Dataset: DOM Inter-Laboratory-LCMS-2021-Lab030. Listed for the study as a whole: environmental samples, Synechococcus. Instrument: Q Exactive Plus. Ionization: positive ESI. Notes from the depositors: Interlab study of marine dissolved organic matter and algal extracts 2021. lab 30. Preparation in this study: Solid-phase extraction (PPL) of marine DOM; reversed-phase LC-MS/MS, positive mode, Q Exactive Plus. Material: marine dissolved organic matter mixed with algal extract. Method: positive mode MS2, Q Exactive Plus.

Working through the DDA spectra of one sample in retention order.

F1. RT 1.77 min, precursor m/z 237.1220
strong (>30%): 237.1225 [C12H17N2O3+ (precursor)]
medium (5-30%): 146.0592 [C9H8NO+ (C3H9NO2 lost)] 164.0695 [C9H10NO2+ (C3H7NO lost)] 219.1116 [C12H15N2O2+ (H2O lost)]
weak (<5%): 111.0671 115.0747 [C6H11O2+ (C6H6N2O lost)] 120.0800 [C8H10N+ (C4H7NO3 lost)] 137.0952 [C9H13O+ (C3H4N2O2 lost)] 138.0541 [C7H8NO2+ (C5H9NO lost)] 175.1215 [C11H15N2+ (CH2O3 lost)] 177.1015 [C10H13N2O+ (C2H4O2 lost)] 191.0814 [C10H11N2O2+ (C2H6O lost)] 191.1173 [C11H15N2O+ (CH2O2 lost)] 192.1006 [C11H14NO2+ (CH3NO lost)] 193.0959 [C10H13N2O2+ (C2H4O lost)] 219.0794 219.1479 220.0955 [C12H14NO3+ (NH3 lost)]
C12H17N2O3+; most likely C12H16N2O3 as [M+H]+. No structure assigned.

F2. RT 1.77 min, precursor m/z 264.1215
strong (>30%): 264.1218 [C14H18NO4+ (precursor)]
medium (5-30%): 246.1104 [C14H16NO3+ (H2O lost)]
weak (<5%): 83.0485 [C5H7O+ (C9H11NO3 lost)] 111.0434 [C6H7O2+ (C8H11NO2 lost)] 112.0748 [C6H10NO+ (C8H8O3 lost)] 160.1103 [C11H14N+ (C3H4O4 lost)] 170.0803 [C8H12NO3+ (C6H6O lost)] 196.0954 [C10H14NO3+ (C4H4O lost)] 200.1060 [C13H14NO+ (CH2O2 + H2O lost)] 202.1210 [C13H16NO+ (CH2O3 lost)] 214.1051 218.1161 [C13H16NO2+ (CH2O2 lost)] 220.1312 [C13H18NO2+ (CO2 lost)] 222.1101 232.1166 246.0741 246.1492 247.1070
Composition C14H18NO4+; not identified further.

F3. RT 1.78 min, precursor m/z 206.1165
strong (>30%): 206.1164 [C12H16NO2+ (precursor)]
medium (5-30%): 88.0752 [C4H10NO+ (C8H6O lost)] 113.0590 [C6H9O2+ (C6H7N lost)] 132.1012
weak (<5%): 60.0443 [C2H6NO+ (C10H10O lost)] 71.0487 [C4H7O+ (C8H9NO lost)] 73.0518 74.0596 [C3H8NO+ (C9H8O lost)] 76.0752 [C3H10NO+ (C9H6O lost)] 98.0596 [C5H8NO+ (C7H8O lost)] 99.0435 [C5H7O2+ (C7H9N lost)] 100.0750 [C5H10NO+ (C7H6O lost)] 102.0543 [C4H8NO2+ (C8H8 lost)] 160.1109 [C11H14N+ (CH2O2 lost)] 174.0983 178.0490 188.0692 188.1046
Composition C12H16NO2+; not identified further.

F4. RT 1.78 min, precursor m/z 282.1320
strong (>30%): 282.1320 [C14H20NO5+ (precursor)]
medium (5-30%): 74.0232 [C2H4NO2+] 149.0953 [C10H13O+ (C4H7NO4 lost)] 151.0745 [C9H11O2+ (C5H9NO3 lost)] 178.0852 [C10H12NO2+ (C4H8O3 lost)] 194.1165 [C11H16NO2+ (C3H4O3 lost)] 224.0903 [C11H14NO4+ (C3H6O lost)] 236.1267 [C13H18NO3+ (CH2O2 lost)] 240.1215 [C12H18NO4+ (C2H2O lost)]
weak (<5%): 88.1115 [C5H14N+ (C9H6O5 lost)] 94.0645 [C6H8N+ (C8H12O5 lost)] 160.0747 [C10H10NO+ (C4H10O4 lost)] 176.1056 [C11H14NO+ (C3H6O4 lost)] 191.1057 [C12H15O2+ (C2H5NO3 lost)] 218.1164 [C13H16NO2+ (CH2O2 + H2O lost)] 222.1113 [C12H16NO3+ (C2H4O2 lost)] 264.0818 264.1180
C14H20NO5+; most likely C14H19NO5 as [M+H]+. No structure assigned. Likely class: Carboxylic acids and derivatives.
Chance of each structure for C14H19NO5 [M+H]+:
CC(=O)C=CC=C(C)C1CNC(C(=O)O)C1CC(=O)O (in silico), p=0.22
not listed, p=0.78

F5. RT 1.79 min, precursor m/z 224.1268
strong (>30%): 224.1269 [C12H18NO3+ (precursor)]
medium (5-30%): 58.0651 [C3H8N+ (C9H10O3 lost)] 93.0693 [C7H9+ (C5H9NO3 lost)] 97.0642 [C6H9O+ (C6H9NO2 lost)] 101.0592 [C5H9O2+ (C7H9NO lost)] 121.0641 [C8H9O+ (C4H9NO2 lost)] 165.0536 [C9H9O3+ (C3H9N lost)] 206.0785 206.1160 [C12H16NO2+ (H2O lost)] 206.1526
weak (<5%): 60.0807 [C3H10N+ (C9H8O3 lost)] 79.0538 [C6H7+ (C6H11NO3 lost)] 110.0957 [C7H12N+ (C5H6O3 lost)] 122.0957 [C8H12N+ (C4H6O3 lost)] 125.0590 [C7H9O2+ (C5H9NO lost)] 129.0538 [C6H9O3+ (C6H9N lost)] 164.0691 [C9H10NO2+ (C3H8O lost)] 178.0848 [C10H12NO2+ (C2H6O lost)]
Composition C12H18NO3+; not identified further.

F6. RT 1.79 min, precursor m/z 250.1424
strong (>30%): 250.1426 [C14H20NO3+ (precursor)]
medium (5-30%): 158.0804 [C7H12NO3+ (C7H8 lost)] 200.0906 232.0958
weak (<5%): 98.0595 [C5H8NO+ (C9H12O2 lost)] 126.0543 [C6H8NO2+ (C8H12O lost)] 130.0855 [C6H12NO2+ (C8H8O lost)] 140.0699 [C7H10NO2+ (C7H10O lost)] 141.0538 [C7H9O3+ (C7H11N lost)] 176.1059 [C11H14NO+ (C3H6O2 lost)] 182.0801 [C9H12NO3+ (C5H8 lost)] 188.1249 200.0694 204.1008 [C12H14NO2+ (C2H6O lost)] 206.1160 [C12H16NO2+ (C2H4O lost)] 218.1008 226.9219 232.1330
Composition C14H20NO3+; not identified further.

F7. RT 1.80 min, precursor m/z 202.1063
strong (>30%): 75.0436 [C3H7O2+ (C6H9NO2 lost)] 84.0439 [C4H6NO+ (C5H10O3 lost)] 88.0388 [C3H6NO2+ (C6H10O2 lost)] 98.0595 [C5H8NO+ (C4H8O3 lost)] 140.0698 [C7H10NO2+ (C2H6O2 lost)] 142.0855 [C7H12NO2+ (C2H4O2 lost)] 202.1055 [C9H16NO4+ (precursor)]
medium (5-30%): 83.0487 [C5H7O+ (C4H9NO3 lost)] 97.0642 [C6H9O+ (C3H7NO3 lost)] 99.0435 [C5H7O2+ (C4H9NO2 lost)] 100.0752 [C5H10NO+ (C4H6O3 lost)] 110.0594 [C6H8NO+ (C3H8O3 lost)] 111.0434 [C6H7O2+ (C3H9NO2 lost)] 125.0591 [C7H9O2+ (C2H7NO2 lost)] 126.0543 [C6H8NO2+ (C3H8O2 lost)] 128.0698 [C6H10NO2+ (C3H6O2 lost)] 144.1011 [C7H14NO2+ (C2H2O2 lost)] 184.0956 [C9H14NO3+ (H2O lost)]
Composition C9H16NO4+; not identified further.

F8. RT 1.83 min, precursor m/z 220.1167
strong (>30%): 111.0434 [C6H7O2+ (C3H11NO3 lost)] 112.0750 [C6H10NO+ (C3H8O4 lost)] 128.0699 [C6H10NO2+ (C3H8O3 lost)] 170.0802 [C8H12NO3+ (CH6O2 lost)] 175.0855
medium (5-30%): 60.0443 [C2H6NO+ (C7H12O4 lost)] 83.0486 [C5H7O+ (C4H11NO4 lost)] 84.0439 [C4H6NO+ (C5H12O4 lost)] 86.0594 [C4H8NO+ (C5H10O4 lost)] 90.0545 [C3H8NO2+ (C6H10O3 lost)] 101.0593 [C5H9O2+ (C4H9NO3 lost)] 110.0595 [C6H8NO+ (C3H10O4 lost)] 126.0543 [C6H8NO2+ (C3H10O3 lost)] 156.1010 [C8H14NO2+ (CH2O2 + H2O lost)] 188.0910 [C8H14NO4+ (CH4O lost)] 188.1268 202.1227 203.0818
Composition C9H18NO5+; not identified further. Likely class: Organooxygen compounds.

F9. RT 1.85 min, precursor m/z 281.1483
strong (>30%): 281.1491 [C14H21N2O4+ (precursor)]
medium (5-30%): 72.0804 [C4H10N+] 123.0784 245.1273 [C14H17N2O2+ (2 H2O lost)] 263.1015 263.1374 [C14H19N2O3+ (H2O lost)]
weak (<5%): 122.0706 136.0611 136.0747 [C8H10NO+ (C6H11NO3 lost)] 162.0401 165.0766 182.0799 [C9H12NO3+ (C5H9NO lost)] 219.1129 235.1084 235.1422 [C13H19N2O2+ (CH2O2 lost)] 249.0858 264.0855 264.1214 [C14H18NO4+ (NH3 lost)]
Composition C14H21N2O4+; not identified further.

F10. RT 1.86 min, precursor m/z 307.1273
strong (>30%): 289.1163 [C15H17N2O4+ (H2O lost)] 307.1277 [C15H19N2O5+ (precursor)]
medium (5-30%): 261.1211 [C14H17N2O3+ (CH2O2 lost)]
weak (<5%): 85.0280 [C4H5O2+] 99.0435 [C5H7O2+] 219.1108 [C12H15N2O2+ (C3H4O3 lost)] 229.0965 [C13H13N2O2+ (C2H6O3 lost)] 230.0998 243.1107 [C14H15N2O2+ (CH2O2 + H2O lost)] 245.1275 [C14H17N2O2+ (CH2O3 lost)] 263.1377 [C14H19N2O3+ (CO2 lost)] 271.1056 [C15H15N2O3+ (2 H2O lost)] 289.0816 289.1523 290.1016 [C15H16NO5+ (NH3 lost)]
Composition C15H19N2O5+; not identified further.

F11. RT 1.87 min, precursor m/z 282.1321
strong (>30%): 282.1321 [C14H20NO5+ (precursor)]
medium (5-30%): 74.0233 [C2H4NO2+] 149.0953 [C10H13O+ (C4H7NO4 lost)] 151.0745 [C9H11O2+ (C5H9NO3 lost)] 178.0852 [C10H12NO2+ (C4H8O3 lost)] 194.1165 [C11H16NO2+ (C3H4O3 lost)] 224.0903 [C11H14NO4+ (C3H6O lost)] 236.1267 [C13H18NO3+ (CH2O2 lost)] 240.1214 [C12H18NO4+ (C2H2O lost)]
weak (<5%): 72.9693 105.0693 [C8H9+ (C6H11NO5 lost)] 111.0795 [C7H11O+ (C7H9NO4 lost)] 131.0845 [C10H11+ (C4H9NO5 lost)] 160.0750 [C10H10NO+ (C4H10O4 lost)] 191.1054 [C12H15O2+ (C2H5NO3 lost)] 218.1160 [C13H16NO2+ (CH2O2 + H2O lost)] 222.1107 [C12H16NO3+ (C2H4O2 lost)] 264.1193
C14H20NO5+; most likely C14H19NO5 as [M+H]+. No structure assigned. Likely class: Carboxylic acids and derivatives.
Chance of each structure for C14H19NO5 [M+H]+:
CC(=O)C=CC=C(C)C1CNC(C(=O)O)C1CC(=O)O (in silico), p=0.22
not listed, p=0.78

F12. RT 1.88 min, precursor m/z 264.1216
strong (>30%): 264.1220 [C14H18NO4+ (precursor)]
medium (5-30%): 169.0486 [C8H9O4+ (C6H9N lost)] 246.1104 [C14H16NO3+ (H2O lost)]
weak (<5%): 111.0432 [C6H7O2+ (C8H11NO2 lost)] 113.0589 [C6H9O2+ (C8H9NO2 lost)] 126.0542 [C6H8NO2+ (C8H10O2 lost)] 127.0381 [C6H7O3+ (C8H11NO lost)] 137.0227 [C7H5O3+ (C7H13NO lost)] 160.1111 [C11H14N+ (C3H4O4 lost)] 196.0957 [C10H14NO3+ (C4H4O lost)] 199.0594 214.1064 [C10H16NO4+ (C4H2 lost)] 218.1162 [C13H16NO2+ (CH2O2 lost)] 222.1092 232.1168 236.1262 [C13H18NO3+ (CO lost)] 246.1495 247.1074
Composition C14H18NO4+; not identified further.

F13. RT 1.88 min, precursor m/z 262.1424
strong (>30%): 262.1423 [C15H20NO3+ (precursor)]
weak (<5%): 86.0595 [C4H8NO+ (C11H12O2 lost)] 88.0387 [C3H6NO2+ (C12H14O lost)] 109.0642 [C7H9O+ (C8H11NO2 lost)] 111.0434 [C6H7O2+ (C9H13NO lost)] 125.0591 [C7H9O2+ (C8H11NO lost)] 126.0541 [C6H8NO2+ (C9H12O lost)] 144.1011 [C7H14NO2+ (C8H6O lost)] 153.0538 [C8H9O3+ (C7H11N lost)] 164.1425 [C11H18N+ (C4H2O3 lost)] 167.0692 [C9H11O3+ (C6H9N lost)] 185.0798 192.1013 [C11H14NO2+ (C4H6O lost)] 216.1210 220.1159 227.0894 230.1006 244.1339
Composition C15H20NO3+; not identified further.

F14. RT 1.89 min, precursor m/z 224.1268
strong (>30%): 224.1268 [C12H18NO3+ (precursor)]
medium (5-30%): 58.0651 [C3H8N+ (C9H10O3 lost)] 93.0693 [C7H9+ (C5H9NO3 lost)] 121.0640 [C8H9O+ (C4H9NO2 lost)] 165.0536 [C9H9O3+ (C3H9N lost)] 206.0792 206.1158 [C12H16NO2+ (H2O lost)] 206.1525
weak (<5%): 60.0807 [C3H10N+ (C9H8O3 lost)] 79.0538 [C6H7+ (C6H11NO3 lost)] 99.0434 [C5H7O2+ (C7H11NO lost)] 110.0958 [C7H12N+ (C5H6O3 lost)] 136.0748 [C8H10NO+ (C4H8O2 lost)] 155.9734 178.0848 [C10H12NO2+ (C2H6O lost)] 178.1209 [C11H16NO+ (CH2O2 lost)] 200.9712 207.0761
Composition C12H18NO3+; not identified further.

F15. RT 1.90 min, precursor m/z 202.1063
strong (>30%): 83.0486 [C5H7O+ (C4H9NO3 lost)] 84.0439 [C4H6NO+ (C5H10O3 lost)] 98.0595 [C5H8NO+ (C4H8O3 lost)] 99.0435 [C5H7O2+ (C4H9NO2 lost)] 111.0434 [C6H7O2+ (C3H9NO2 lost)] 126.0543 [C6H8NO2+ (C3H8O2 lost)] 140.0698 [C7H10NO2+ (C2H6O2 lost)] 142.0855 [C7H12NO2+ (C2H4O2 lost)]
medium (5-30%): 60.0443 [C2H6NO+ (C7H10O3 lost)] 100.0751 [C5H10NO+ (C4H6O3 lost)] 110.0594 [C6H8NO+ (C3H8O3 lost)] 124.0750 [C7H10NO+ (C2H6O3 lost)] 125.0590 [C7H9O2+ (C2H7NO2 lost)] 128.0699 [C6H10NO2+ (C3H6O2 lost)] 143.0695 [C7H11O3+ (C2H5NO lost)] 170.0802 [C8H12NO3+ (CH4O lost)] 184.0959 [C9H14NO3+ (H2O lost)] 202.1052 [C9H16NO4+ (precursor)]
Composition C9H16NO4+; not identified further. Possibly formed in the source.

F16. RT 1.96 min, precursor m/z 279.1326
strong (>30%): 279.1334 [C14H19N2O4+ (precursor)]
medium (5-30%): 116.0699 [C5H10NO2+ (C9H9NO2 lost)] 136.0750 [C8H10NO+ (C6H9NO3 lost)] 261.1219 [C14H17N2O3+ (H2O lost)]
weak (<5%): 70.0648 [C4H8N+] 99.0434 [C5H7O2+ (C9H12N2O2 lost)] 127.0385 [C6H7O3+ (C8H12N2O lost)] 149.0223 [C8H5O3+ (C6H14N2O lost)] 217.0983 217.1323 [C13H17N2O+ (CH2O3 lost)] 219.1138 233.1289 234.1108 [C13H16NO3+ (CH3NO lost)] 235.1061 [C12H15N2O3+ (C2H4O lost)] 235.1421 [C13H19N2O2+ (CO2 lost)] 243.1134 261.0858 262.1059 [C14H16NO4+ (NH3 lost)]
Composition C14H19N2O4+; not identified further.

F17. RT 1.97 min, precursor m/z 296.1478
strong (>30%): 296.1477 [C15H22NO5+ (precursor)]
medium (5-30%): 88.0388 [C3H6NO2+] 97.0279 [C5H5O2+ (C10H17NO3 lost)] 103.0384 [C4H7O3+ (C11H15NO2 lost)] 127.0383 [C6H7O3+ (C9H15NO2 lost)] 178.0852 [C10H12NO2+ (C5H10O3 lost)] 236.1270 [C13H18NO3+ (C2H4O2 lost)] 238.1059 [C12H16NO4+ (C3H6O lost)] 278.1013
weak (<5%): 94.0646 [C6H8N+] 151.0747 [C9H11O2+ (C6H11NO3 lost)] 187.0591 [C8H11O5+ (C7H11N lost)] 191.1050 [C12H15O2+ (C3H7NO3 lost)] 194.1165 [C11H16NO2+ (C4H6O3 lost)] 218.1164 [C13H16NO2+ (C2H6O3 lost)] 229.0695 254.1358 278.1392
Composition C15H22NO5+; not identified further.

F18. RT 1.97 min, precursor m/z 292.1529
strong (>30%): 292.1531 [C16H22NO4+ (precursor)]
weak (<5%): 70.0648 [C4H8N+] 83.0487 [C5H7O+] 110.0957 [C7H12N+ (C9H10O4 lost)] 111.0435 [C6H7O2+ (C10H15NO2 lost)] 116.0698 [C5H10NO2+ (C11H12O2 lost)] 129.0540 [C6H9O3+ (C10H13NO lost)] 138.0542 [C7H8NO2+ (C9H14O2 lost)] 232.1318 [C14H18NO2+ (C2H4O2 lost)] 246.1124 246.1475 [C15H20NO2+ (CH2O2 lost)] 247.0945 [C14H15O4+ (C2H7N lost)] 256.1322 [C16H18NO2+ (2 H2O lost)] 274.1087 274.1430 [C16H20NO3+ (H2O lost)] 274.1789 275.1031 275.1383
Composition C16H22NO4+; not identified further.
Chance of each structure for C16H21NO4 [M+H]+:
O=C1CC2CC3C(=O)C4(O)N5CCCC13C4(C2)C(O)CC5, p=0.14
O=C1C=C2C(O)(CCCN3CCC4=CCC(O)CC423)CO1, p=0.06
not listed, p=0.80

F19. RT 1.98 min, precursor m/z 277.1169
strong (>30%): 231.1117 [C13H15N2O2+ (CH2O2 lost)] 259.1065 [C14H15N2O3+ (H2O lost)] 277.1176 [C14H17N2O4+ (precursor)]
weak (<5%): 233.1275 [C13H17N2O2+ (CO2 lost)] 259.1418 260.1270
Composition C14H17N2O4+; not identified further.

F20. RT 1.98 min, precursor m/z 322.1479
strong (>30%): 138.0542 [C7H8NO2+ (C6H16O6 lost)] 168.0646 [C8H10NO3+ (C5H14O5 lost)]
medium (5-30%): 84.0439 [C4H6NO+] 98.0596 [C5H8NO+] 126.0542 [C6H8NO2+ (C7H16O6 lost)] 144.0647 [C6H10NO3+ (C7H14O5 lost)] 186.0750 [C8H12NO4+ (C5H12O4 lost)] 290.1220 [C12H20NO7+ (CH4O lost)]
weak (<5%): 304.1206
C13H24NO8+; most likely C13H23NO8 as [M+H]+. No structure assigned. Likely class: Organooxygen compounds.
Chance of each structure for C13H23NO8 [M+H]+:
COC(=O)C(C)OC1C(O)C(CO)OC(OC)C1NC(C)=O, p=0.30
CC(=O)NC1C(OCCCCC(=O)O)OC(CO)C(O)C1O, p=0.03
not listed, p=0.67

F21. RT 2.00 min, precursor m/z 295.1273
strong (>30%): 295.1280 [C14H19N2O5+ (precursor)]
medium (5-30%): 127.0383 [C6H7O3+ (C8H12N2O2 lost)] 233.1274 [C13H17N2O2+ (CH2O3 lost)] 249.1220 [C13H17N2O3+ (CH2O2 lost)] 259.1070 [C14H15N2O3+ (2 H2O lost)] 277.1166 [C14H17N2O4+ (H2O lost)]
weak (<5%): 138.0906 [C8H12NO+ (C6H7NO4 lost)] 140.0699 [C7H10NO2+ (C7H9NO3 lost)] 217.0696 231.1139 232.0950 [C13H14NO3+ (CH5NO2 lost)] 250.1043 251.1373 [C13H19N2O3+ (CO2 lost)] 260.0897 [C14H14NO4+ (H2O + NH3 lost)] 263.1017 [C13H15N2O4+ (CH4O lost)] 277.0800 277.1532 278.1012 [C14H16NO5+ (NH3 lost)]
Composition C14H19N2O5+; not identified further.

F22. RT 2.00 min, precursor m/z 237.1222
strong (>30%): 120.0801 [C8H10N+ (C4H7NO3 lost)] 237.1227 [C12H17N2O3+ (precursor)]
medium (5-30%): 109.1006 [C8H13+ (C4H4N2O3 lost)] 158.0830 219.0772 219.1110 [C12H15N2O2+ (H2O lost)] 220.0952 [C12H14NO3+ (NH3 lost)]
weak (<5%): 122.0594 [C7H8NO+ (C5H9NO2 lost)] 140.0699 [C7H10NO2+ (C5H7NO lost)] 151.1106 [C10H15O+ (C2H2N2O2 lost)] 153.0398 176.1057 [C11H14NO+ (CH3NO2 lost)] 191.1177 [C11H15N2O+ (CH2O2 lost)] 192.1004 [C11H14NO2+ (CH3NO lost)] 205.0616 209.1271 [C11H17N2O2+ (CO lost)]
C12H17N2O3+; most likely C12H16N2O3 as [M+H]+. No structure assigned.

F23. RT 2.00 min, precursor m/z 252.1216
strong (>30%): 234.1111 [C13H16NO3+ (H2O lost)] 252.1221 [C13H18NO4+ (precursor)]
medium (5-30%): 152.0699 [C8H10NO2+ (C5H8O2 lost)] 206.0800 [C11H12NO3+ (C2H6O lost)] 234.0764 234.1487
weak (<5%): 162.0901 [C10H12NO+ (C3H6O3 lost)]
C13H18NO4+; most likely C13H17NO4 as [M+H]+. No structure assigned.

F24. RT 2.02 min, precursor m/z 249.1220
strong (>30%): 249.1226 [C13H17N2O3+ (precursor)]
medium (5-30%): 231.1116 [C13H15N2O2+ (H2O lost)]
weak (<5%): 81.0694 [C6H9+ (C7H8N2O3 lost)] 151.0382 [C8H7O3+ (C5H10N2 lost)] 179.0690 [C10H11O3+ (C3H6N2 lost)] 181.1041 189.0656 [C10H9N2O2+ (C3H8O lost)] 189.1011 [C11H13N2O+ (C2H4O2 lost)] 203.1173 [C12H15N2O+ (CH2O2 lost)] 204.1007 [C12H14NO2+ (CH3NO lost)] 205.1321 [C12H17N2O+ (CO2 lost)] 217.0892 221.0915 [C11H13N2O3+ (C2H4 lost)] 221.1275 [C12H17N2O2+ (CO lost)] 231.0773 231.1483 232.0953 [C13H14NO3+ (NH3 lost)] 232.1318
Composition C13H17N2O3+; not identified further.

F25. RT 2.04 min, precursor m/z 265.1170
strong (>30%): 265.1176 [C13H17N2O4+ (precursor)]
medium (5-30%): 247.1065 [C13H15N2O3+ (H2O lost)]
weak (<5%): 70.0647 [C4H8N+ (C9H9NO4 lost)] 101.0592 [C5H9O2+ (C8H8N2O2 lost)] 133.1005 [C10H13+ (C3H4N2O4 lost)] 137.0953 [C9H13O+ (C4H4N2O3 lost)] 150.0904 [C9H12NO+ (C4H5NO3 lost)] 203.1183 219.1128 220.0950 [C12H14NO3+ (CH3NO lost)] 221.1275 [C12H17N2O2+ (CO2 lost)] 229.0963 [C13H13N2O2+ (2 H2O lost)] 237.1222 [C12H17N2O3+ (CO lost)] 242.0307 247.0331 247.1410 248.0909 [C13H14NO4+ (NH3 lost)] 248.1249
Composition C13H17N2O4+; not identified further.

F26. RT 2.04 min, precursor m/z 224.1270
strong (>30%): 224.1272 [C12H18NO3+ (precursor)]
medium (5-30%): 58.0651 [C3H8N+ (C9H10O3 lost)] 93.0694 [C7H9+ (C5H9NO3 lost)] 121.0641 [C8H9O+ (C4H9NO2 lost)] 121.0828 165.0537 [C9H9O3+ (C3H9N lost)] 178.0849 [C10H12NO2+ (C2H6O lost)] 206.0794 206.1158 [C12H16NO2+ (H2O lost)] 206.1525
weak (<5%): 60.0807 [C3H10N+ (C9H8O3 lost)] 79.0538 [C6H7+ (C6H11NO3 lost)] 110.0958 [C7H12N+ (C5H6O3 lost)] 136.0748 [C8H10NO+ (C4H8O2 lost)] 140.0698 [C7H10NO2+ (C5H8O lost)] 178.1211 [C11H16NO+ (CH2O2 lost)] 180.1003 [C10H14NO2+ (C2H4O lost)] 196.0957 [C10H14NO3+ (C2H4 lost)]
Composition C12H18NO3+; not identified further.

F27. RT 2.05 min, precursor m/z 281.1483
strong (>30%): 281.1480 [C14H21N2O4+ (precursor)]
medium (5-30%): 245.1272 [C14H17N2O2+ (2 H2O lost)] 263.1373 [C14H19N2O3+ (H2O lost)]
weak (<5%): 136.0748 [C8H10NO+ (C6H11NO3 lost)] 150.0542 [C8H8NO2+ (C6H13NO2 lost)] 207.1114 [C11H15N2O2+ (C3H6O2 lost)] 218.0791 [C12H12NO3+ (C2H9NO lost)] 219.1112 [C12H15N2O2+ (C2H6O2 lost)] 219.1464 221.0938 221.1270 [C12H17N2O2+ (C2H4O2 lost)] 235.1080 235.1438 [C13H19N2O2+ (CH2O2 lost)] 263.1018 264.0834
Composition C14H21N2O4+; not identified further.
Chance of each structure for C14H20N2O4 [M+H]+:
NCCCC(NC(Cc1ccccc1)C(=O)O)C(=O)O, p=0.16
2,5-bis(propylamino)terephthalic acid, CCCNc1cc(C(=O)O)c(NCCC)cc1C(=O)O, p=0.09
not listed, p=0.75

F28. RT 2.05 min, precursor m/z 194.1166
strong (>30%): 194.1162 [C11H16NO2+ (precursor)]
medium (5-30%): 91.0537 [C7H7+ (C4H9NO2 lost)] 176.1059 [C11H14NO+ (H2O lost)]
weak (<5%): 58.0651 [C3H8N+ (C8H8O2 lost)] 72.9523 89.0591 94.0646 [C6H8N+ (C5H8O2 lost)] 121.0879 124.0498 135.0434 [C8H7O2+ (C3H9N lost)] 148.0747 [C9H10NO+ (C2H6O lost)] 148.1112 [C10H14N+ (CH2O2 lost)] 162.0539 162.0902 [C10H12NO+ (CH4O lost)] 166.0851 [C9H12NO2+ (C2H4 lost)] 170.9724 176.0697 177.1020
Composition C11H16NO2+; not identified further.

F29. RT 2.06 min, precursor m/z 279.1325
strong (>30%): 279.1331 [C14H19N2O4+ (precursor)]
medium (5-30%): 116.0699 [C5H10NO2+ (C9H9NO2 lost)] 136.0750 [C8H10NO+ (C6H9NO3 lost)] 261.1218 [C14H17N2O3+ (H2O lost)]
weak (<5%): 70.0648 [C4H8N+] 124.0752 [C7H10NO+ (C7H9NO3 lost)] 149.0224 [C8H5O3+ (C6H14N2O lost)] 170.0805 [C8H12NO3+ (C6H7NO lost)] 205.0961 [C11H13N2O2+ (C3H6O2 lost)] 217.1325 [C13H17N2O+ (CH2O3 lost)] 233.0904 [C12H13N2O3+ (C2H6O lost)] 233.1281 [C13H17N2O2+ (CH2O2 lost)] 234.1114 [C13H16NO3+ (CH3NO lost)] 235.1421 [C13H19N2O2+ (CO2 lost)] 243.1122 [C14H15N2O2+ (2 H2O lost)] 247.1078 261.0855 262.1049
Composition C14H19N2O4+; not identified further.
